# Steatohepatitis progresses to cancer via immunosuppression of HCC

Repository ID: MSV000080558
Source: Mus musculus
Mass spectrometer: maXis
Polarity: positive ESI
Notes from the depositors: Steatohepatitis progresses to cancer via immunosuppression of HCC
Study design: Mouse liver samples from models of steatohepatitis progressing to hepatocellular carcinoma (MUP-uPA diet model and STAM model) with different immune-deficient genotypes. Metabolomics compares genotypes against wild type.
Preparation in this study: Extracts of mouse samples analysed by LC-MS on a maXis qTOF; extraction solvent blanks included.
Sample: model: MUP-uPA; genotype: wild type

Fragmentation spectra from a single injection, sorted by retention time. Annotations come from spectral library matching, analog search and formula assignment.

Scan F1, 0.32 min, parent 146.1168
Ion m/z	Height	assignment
82.068	1
84.045	10	C4H6NO+ (C3H10O lost)
84.081	6	C5H10N+ (C2H6O2 lost)
87.044	3	C4H7O2+ (C3H9N lost)
100.896	1
102.054	5	C4H8NO2+ (C3H8 lost)
102.094	1
106.052	1
112.070	1
122.071	1
129.100	1
129.139	1
130.012	1
130.049	15
130.085	15	C6H12NO2+ (CH4 lost)
131.088	1
139.039	1
146.117	100	precursor
Annotation: Ion formula C7H16NO2+; adduct and structure open.

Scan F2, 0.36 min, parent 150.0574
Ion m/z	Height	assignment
84.045	1
87.026	1
102.055	8	C4H8NO2+ (CH4S lost)
103.093	1
104.053	46	C4H10NS+ (CH2O2 lost)
105.055	2
106.050	1
133.031	46	C5H9O2S+ (NH3 lost)
134.034	3
135.030	1
150.057	100	precursor
Annotation: C5H11NO2S, seen as [M+H]+; assigned to Methionine, CSCCC(N)C(=O)O. Likely class: Carboxylic acids and derivatives.
Structure candidates for C5H11NO2S [M+H]+, most likely first: Methionine, CSCCC(N)C(=O)O, p=91%; other, p=9%

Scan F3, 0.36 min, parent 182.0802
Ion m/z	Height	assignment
84.080	1
86.098	1
91.053	2	C7H7+ (C2H5NO3 lost)
95.047	1
119.049	14	C8H7O+ (CH5NO2 lost)
120.053	1
123.044	32	C7H7O2+ (C2H5NO lost)
124.046	1
130.086	1
136.075	100	C8H10NO+ (CH2O2 lost)
137.078	7
147.043	10	C9H7O2+ (H2O + NH3 lost)
147.112	2
165.054	78	C9H9O3+ (NH3 lost)
166.057	6
182.080	95	precursor
Annotation: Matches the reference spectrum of Tyrosine. Formula C9H11NO3, ion [M+H]+, structure c1cc(O)ccc1CC(N)C(=O)O.

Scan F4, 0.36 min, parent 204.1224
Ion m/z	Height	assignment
84.045	3	C4H6NO+
84.081	2	C5H10N+
85.029	25	C4H5O2+
104.052	2
115.049	1
118.084	5
126.055	1	C6H8NO2+ (C3H10O2 lost)
129.101	6
130.048	1	C5H8NO3+ (C4H10O lost)
130.085	2	C6H12NO2+ (C3H6O2 lost)
138.054	2	C7H8NO2+ (C2H10O2 lost)
144.064	2	C6H10NO3+ (C3H8O lost)
144.100	1	C7H14NO2+ (C2H4O2 lost)
145.049	6	C6H9O4+ (C3H9N lost)
147.114	2
158.128	2
159.111	10
180.104	2
186.131	1
187.109	3
195.089	1
204.124	100	precursor
Annotation: Ion formula C9H18NO4+; adduct and structure open.

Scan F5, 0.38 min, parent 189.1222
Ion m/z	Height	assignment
84.045	1
84.080	6	C5H10N+
86.095	1
88.040	1
110.026	1
118.086	39	C5H12NO2+ (C3H5NO lost)
119.090	1
126.091	4	C7H12NO+ (CH5NO2 lost)
129.053	1
129.101	1
130.049	5	C5H8NO3+ (C3H9N lost)
130.087	3	C6H12NO2+ (C2H5NO lost)
141.102	2	C7H13N2O+ (CH4O2 lost)
142.086	1
143.117	18	C7H15N2O+ (CH2O2 lost)
147.112	2	C6H15N2O2+ (C2H2O lost)
161.128	1
164.110	1
171.092	2
171.112	3	C8H15N2O2+ (H2O lost)
175.116	2
189.122	100	precursor
Annotation: Ion formula C8H17N2O3+; adduct and structure open. Possibly formed in the source.

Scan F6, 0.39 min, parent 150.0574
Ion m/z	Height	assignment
87.026	2
102.034	1
102.055	8	C4H8NO2+ (CH4S lost)
104.052	43	C4H10NS+ (CH2O2 lost)
105.033	1
105.054	2
133.031	44	C5H9O2S+ (NH3 lost)
134.034	2
135.028	1
150.057	100	precursor
Annotation: Ion formula C5H12NO2S+; adduct and structure open. Likely class: Carboxylic acids and derivatives.

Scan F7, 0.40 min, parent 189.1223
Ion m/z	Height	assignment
84.044	2	C4H6NO+
88.036	1
98.980	1
104.069	1
118.085	42	C5H12NO2+ (C3H5NO lost)
126.089	3
130.051	3
130.085	4	C6H12NO2+ (C2H5NO lost)
143.117	16	C7H15N2O+ (CH2O2 lost)
144.118	2
144.953	1
147.110	2
148.059	1
156.102	1
158.091	1
165.099	1
166.086	1
171.112	4	C8H15N2O2+ (H2O lost)
172.054	1
172.090	2
183.121	1
189.122	100	precursor
Annotation: Ion C8H17N2O3+, likely [M+H]+ of C8H16N2O3; structure open.
Structure candidates for C8H16N2O3 [M+H]+, most likely first: Ala-Val, CC(N)C(=O)NC(C(=O)O)C(C)C, p=13%; 2-(3-aminopropanoylamino)-3-methylbutanoic acid, CC(C)C(NC(=O)CCN)C(=O)O, p=11%; N-alpha-acetyllysine, CC(=O)NC(CCCCN)C(=O)O, p=3%; other, p=73%

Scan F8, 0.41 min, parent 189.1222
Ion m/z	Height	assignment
84.082	5	C5H10N+
118.086	30	C5H12NO2+ (C3H5NO lost)
119.090	3
126.090	3	C7H12NO+ (CH5NO2 lost)
129.098	2
130.049	4	C5H8NO3+ (C3H9N lost)
130.084	3
141.098	1
142.086	1
143.117	18	C7H15N2O+ (CH2O2 lost)
147.112	4	C6H15N2O2+ (C2H2O lost)
154.091	1
158.104	2
159.967	1
171.109	2
172.058	2
172.094	2
173.123	2
175.119	1
179.112	1
180.958	1
189.122	100	precursor
Annotation: Ion C8H17N2O3+, likely [M+H]+ of C8H16N2O3; structure open.
Structure candidates for C8H16N2O3 [M+H]+, most likely first: Ala-Val, CC(N)C(=O)NC(C(=O)O)C(C)C, p=13%; 2-(3-aminopropanoylamino)-3-methylbutanoic acid, CC(C)C(NC(=O)CCN)C(=O)O, p=11%; N-alpha-acetyllysine, CC(=O)NC(CCCCN)C(=O)O, p=3%; other, p=73%

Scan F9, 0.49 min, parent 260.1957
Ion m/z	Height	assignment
84.042	4
84.081	40	C5H10N+
85.086	5
86.096	30	C5H12N+
114.052	3
116.072	4
129.103	5	C6H13N2O+
130.049	4	C5H8NO3+
132.101	96	C6H14NO2+
135.861	2
145.056	3
147.072	7
147.112	9	C6H15N2O2+
148.122	2
170.096	3
171.111	5	C8H15N2O2+ (C4H11NO lost)
242.190	2
243.167	10
244.108	3
251.137	5
257.178	3
260.196	100	precursor
Annotation: Ion C12H26N3O3+, likely [M+H]+ of C12H25N3O3; structure open.

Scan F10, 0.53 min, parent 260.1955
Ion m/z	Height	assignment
84.081	33	C5H10N+
86.098	48
125.069	3
129.101	11	C6H13N2O+
130.049	5	C5H8NO3+
130.085	3
132.102	100	C6H14NO2+
147.079	6
147.114	10	C6H15N2O2+
171.111	6	C8H15N2O2+ (C4H11NO lost)
173.014	3
175.115	4
189.120	3
192.999	2
225.073	2
229.134	3
236.965	2
241.126	2
242.153	3
243.084	3
243.170	8	C12H23N2O3+ (NH3 lost)
260.196	91	precursor
Annotation: Ion C12H26N3O3+, likely [M+H]+ of C12H25N3O3; structure open.

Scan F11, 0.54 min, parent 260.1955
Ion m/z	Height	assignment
84.046	4
84.082	30	C5H10N+
86.096	51	C5H12N+
101.102	3
115.099	3
126.089	6
127.059	4
128.026	3
129.101	11	C6H13N2O+
130.048	7
131.086	3
132.062	4
132.102	100	C6H14NO2+
147.075	9	C5H11N2O3+
147.112	10	C6H15N2O2+
159.110	3
171.111	5	C8H15N2O2+ (C4H11NO lost)
187.112	3
218.026	3
226.150	3
243.167	8	C12H23N2O3+ (NH3 lost)
260.196	74	precursor
Annotation: Ion C12H26N3O3+, likely [M+H]+ of C12H25N3O3; structure open.

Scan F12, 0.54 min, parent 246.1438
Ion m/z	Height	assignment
84.045	21	C4H6NO+
84.081	10	C5H10N+
86.099	11
101.073	10
113.032	21
116.068	8
118.085	26	C5H12NO2+
141.103	6	C7H13N2O+
155.119	7
167.072	6
175.119	6
183.111	67	C9H15N2O2+ (CH5NO2 lost)
184.111	12
206.993	6
207.056	6
215.134	6
228.108	18
228.135	78	C10H18N3O3+ (H2O lost)
228.901	7
229.116	100	C10H17N2O4+ (NH3 lost)
230.117	28
246.143	39	precursor
Annotation: Ion C10H20N3O4+, likely [M+H]+ of C10H19N3O4; structure open. Likely class: Carboxylic acids and derivatives.
Structure candidates for C10H19N3O4 [M+H]+, most likely first: Glutaminyl-Valine, CC(C)C(NC(=O)C(N)CCC(N)=O)C(=O)O, p=30%; other, p=70%

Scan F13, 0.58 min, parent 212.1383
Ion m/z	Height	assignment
110.073	4
113.057	3
117.102	3
124.094	4
125.072	6
133.104	10
134.106	3
140.081	3
140.967	2
153.068	3
154.072	2
166.087	3
166.985	2
167.119	12	C9H15N2O+ (CH3NO lost)
169.103	4
175.091	4
193.099	3
193.140	2
195.112	100	C10H15N2O2+ (NH3 lost)
196.116	8
197.114	4
212.138	83	precursor
Annotation: Ion formula C10H18N3O2+; adduct and structure open.
Structure candidates for C10H17N3O2 [M+H]+, most likely first: NCCCC1NC(=O)C2CCCN2C1=O, p=28%; other, p=72%

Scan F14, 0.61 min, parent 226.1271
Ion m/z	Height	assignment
85.027	39	C4H5O2+
91.042	6
97.028	11	C5H5O2+
115.089	4
124.076	5
127.038	9	C6H7O3+ (C2H13NO3 lost)
129.101	9
139.998	4
144.980	6
145.049	78	C6H9O4+ (C2H11NO2 lost)
149.063	4
158.012	4
162.991	5
163.059	100	C6H11O5+ (C2H9NO lost)
164.062	9
180.087	25	C6H14NO5+ (C2H6O lost)
195.082	5
205.116	4
209.096	11
209.126	7
222.800	5
226.128	64	precursor
Annotation: Ion formula C8H20NO6+; adduct and structure open.

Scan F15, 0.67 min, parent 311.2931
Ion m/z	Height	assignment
81.069	17	C6H9+
83.085	29	C6H11+
95.085	12	C7H11+
97.101	27	C7H13+
107.085	18	C8H11+
109.101	12	C8H13+
111.115	17
121.101	16	C9H13+
135.116	23	C10H15+
136.074	19
149.130	21
153.124	12
163.147	7	C12H19+
241.216	7	C15H29O2+ (C5H10 lost)
245.224	17	C18H29+ (C2H10O2 lost)
246.224	9
247.240	23	C18H31+ (C2H8O2 lost)
263.238	14	C18H31O+ (C2H8O lost)
265.253	54	C18H33O+ (C2H6O lost)
266.254	13
309.279	12
311.294	100	precursor
Annotation: Ion formula C20H39O2+; adduct and structure open. Possibly formed in the source.

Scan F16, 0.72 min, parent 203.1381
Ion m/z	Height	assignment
86.097	77	C5H12N+
87.096	3
88.040	3
126.050	2
130.085	4	C6H12NO2+ (C3H7NO lost)
132.961	2
134.087	3
136.073	4
136.092	2
141.102	3
144.066	2
147.107	3
155.967	2
156.974	2
168.063	3
173.131	2
175.095	3
175.118	11
176.026	3
186.077	6
193.116	2
203.138	100	precursor
Annotation: Ion C9H19N2O3+, likely [M+H]+ of C9H18N2O3; structure open.

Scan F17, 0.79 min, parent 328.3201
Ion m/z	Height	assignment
81.070	22	C6H9+
83.086	31	C6H11+
85.102	10
87.056	14
95.084	17	C7H11+
97.102	32	C7H13+
109.101	12	C8H13+
121.101	11	C9H13+
129.098	10
135.117	22	C10H15+
139.109	10
187.107	35
197.093	13
245.224	32
247.240	19	C18H31+ (C2H11NO2 lost)
263.235	50
264.241	24
265.250	35	C18H33O+ (C2H9NO lost)
309.278	16
310.285	11
311.294	100	C20H39O2+ (NH3 lost)
312.297	37
Annotation: Ion formula C20H42NO2+; adduct and structure open.
Structure candidates, most likely first: NAE 18:0, CCCCCCCCCCCCCCCCCC(=O)NCCO as [M+H]+, p=9%; oleyl acetate, CCCCCCCCC=CCCCCCCCCOC(C)=O as [M+NH4]+, p=3%; other, p=88%

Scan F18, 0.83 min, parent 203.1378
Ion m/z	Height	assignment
84.082	2
86.097	98	C5H12N+
87.100	7
90.056	3
91.058	1
114.053	1
130.049	3
130.087	1
136.073	2
138.056	1
144.071	1
147.110	3
158.013	1
172.109	1
173.127	2
173.983	2
175.115	3
195.015	1
201.118	2
203.138	100	precursor
Annotation: Ion C9H19N2O3+, likely [M+H]+ of C9H18N2O3; structure open.

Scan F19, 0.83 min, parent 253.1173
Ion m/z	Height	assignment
84.082	8	C5H10N+
86.098	4
110.072	12
123.045	5	C7H7O2+
127.035	5
136.075	100	C8H10NO+
137.077	7
170.112	4
175.122	5	C11H15N2+ (CH2O4 lost)
176.036	4
182.079	22	C9H12NO3+ (C3H5NO lost)
192.098	5
193.100	5
194.125	9
195.119	4
200.077	4
207.110	8	C11H15N2O2+ (CH2O2 lost)
212.104	4
232.057	5
235.123	7
236.106	7
253.117	45	precursor
Annotation: Ion C12H17N2O4+, likely [M+H]+ of C12H16N2O4; structure open.
Structure candidates for C12H16N2O4 [M+H]+, most likely first: CC(N)C(=O)NC(Cc1ccc(O)cc1)C(=O)O, p=32%; H-Beta-Ala-Tyr-OH, NCCC(=O)NC(Cc1ccc(O)cc1)C(=O)O, p=6%; other, p=62%

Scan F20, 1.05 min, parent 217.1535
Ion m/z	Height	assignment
84.082	1
86.096	3	C5H12N+
118.086	7	C5H12NO2+ (C5H9NO lost)
130.086	1	C6H12NO2+ (C4H9NO lost)
132.102	13	C6H14NO2+ (C4H7NO lost)
132.957	1
150.968	1
155.978	2
159.111	2	C7H15N2O2+ (C3H6O lost)
171.092	1
171.149	4	C9H19N2O+ (CH2O2 lost)
173.095	1
173.128	14	C8H17N2O2+ (C2H4O lost)
173.984	3
174.962	1
189.157	1
192.978	2
199.116	2
199.141	2
201.123	4	C9H17N2O3+ (CH4 lost)
210.991	1
217.153	100	precursor
Annotation: Ion C10H21N2O3+, likely [M+H]+ of C10H20N2O3; structure open.

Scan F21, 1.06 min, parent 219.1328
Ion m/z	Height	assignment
86.096	10	C5H12N+
128.106	1
132.101	27	C6H14NO2+ (C3H5NO2 lost)
133.106	1
136.075	1
172.152	1
173.127	29	C8H17N2O2+ (CH2O2 lost)
174.131	2
195.017	1
201.122	7	C9H17N2O3+ (H2O lost)
217.152	1
219.133	100	precursor
Annotation: Ion formula C9H19N2O4+; adduct and structure open. Likely class: Carboxylic acids and derivatives.

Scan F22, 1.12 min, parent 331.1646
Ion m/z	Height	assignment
85.102	2
120.080	74	C8H10N+
121.084	8
125.128	1
131.050	2
147.076	3
149.059	5	C9H9O2+
166.085	100	C9H12NO2+
167.088	10
168.093	2
169.099	1
171.075	1
189.087	3
198.085	1
201.122	1
214.159	1
217.079	5
227.191	1
229.120	1
248.242	2
312.294	5
313.310	2
Annotation: Ion formula C18H23N2O4+; adduct and structure open.

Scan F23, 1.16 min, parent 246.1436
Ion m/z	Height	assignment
84.044	35	C4H6NO+
84.080	11	C5H10N+
86.097	14	C5H12N+
98.025	9
118.086	63	C5H12NO2+
124.038	9	C6H6NO2+
132.102	24	C6H14NO2+
141.101	61	C7H13N2O+
156.100	11	C8H14NO2+ (C2H6N2O2 lost)
166.085	32	C9H12NO2+ (CH8N2O2 lost)
175.106	36	C7H15N2O3+ (C3H5NO lost)
183.111	9	C9H15N2O2+ (CH5NO2 lost)
184.096	18	C9H14NO3+ (CH6N2O lost)
187.108	40	C8H15N2O3+ (C2H5NO lost)
200.137	23	C9H18N3O2+ (CH2O2 lost)
201.133	10
212.091	27
228.132	26	C10H18N3O3+ (H2O lost)
229.116	97	C10H17N2O4+ (NH3 lost)
230.107	16
231.077	9
246.144	100	precursor
Annotation: Ion C10H20N3O4+, likely [M+H]+ of C10H19N3O4; structure open.
Structure candidates for C10H19N3O4 [M+H]+, most likely first: Asparaginyl-Isoleucine, CCC(C)C(NC(=O)C(N)CC(N)=O)C(=O)O, p=11%; Asn-Leu, CC(C)CC(NC(=O)C(N)CC(N)=O)C(=O)O, p=4%; other, p=85%

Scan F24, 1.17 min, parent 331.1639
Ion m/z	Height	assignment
120.081	58	C8H10N+
121.084	6
131.047	2
147.075	2
149.057	2
166.085	100	C9H12NO2+
167.089	11
168.096	1
189.085	3
217.077	1
313.306	1
Annotation: Ion formula C18H23N2O4+; adduct and structure open. Likely class: Carboxylic acids and derivatives.

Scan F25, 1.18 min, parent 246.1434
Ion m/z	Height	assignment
84.044	14	C4H6NO+
86.097	25	C5H12N+
87.055	29	C3H7N2O+
118.086	79	C5H12NO2+
120.079	16	C8H10N+
129.065	17	C5H9N2O2+
130.049	19	C5H8NO3+
132.103	19	C6H14NO2+
141.103	43	C7H13N2O+
155.117	12	C8H15N2O+ (C2H5NO3 lost)
166.084	50
169.097	11	C8H13N2O2+ (C2H7NO2 lost)
175.108	20	C7H15N2O3+ (C3H5NO lost)
184.095	14	C9H14NO3+ (CH6N2O lost)
187.106	71	C8H15N2O3+ (C2H5NO lost)
200.141	32
201.123	11	C9H17N2O3+ (CH3NO lost)
212.092	54
228.134	34	C10H18N3O3+ (H2O lost)
229.117	75	C10H17N2O4+ (NH3 lost)
230.102	14
246.144	100	precursor
Annotation: Ion C10H20N3O4+, likely [M+H]+ of C10H19N3O4; structure open.
Structure candidates for C10H19N3O4 [M+H]+, most likely first: Asparaginyl-Isoleucine, CCC(C)C(NC(=O)C(N)CC(N)=O)C(=O)O, p=11%; Asn-Leu, CC(C)CC(NC(=O)C(N)CC(N)=O)C(=O)O, p=4%; other, p=85%
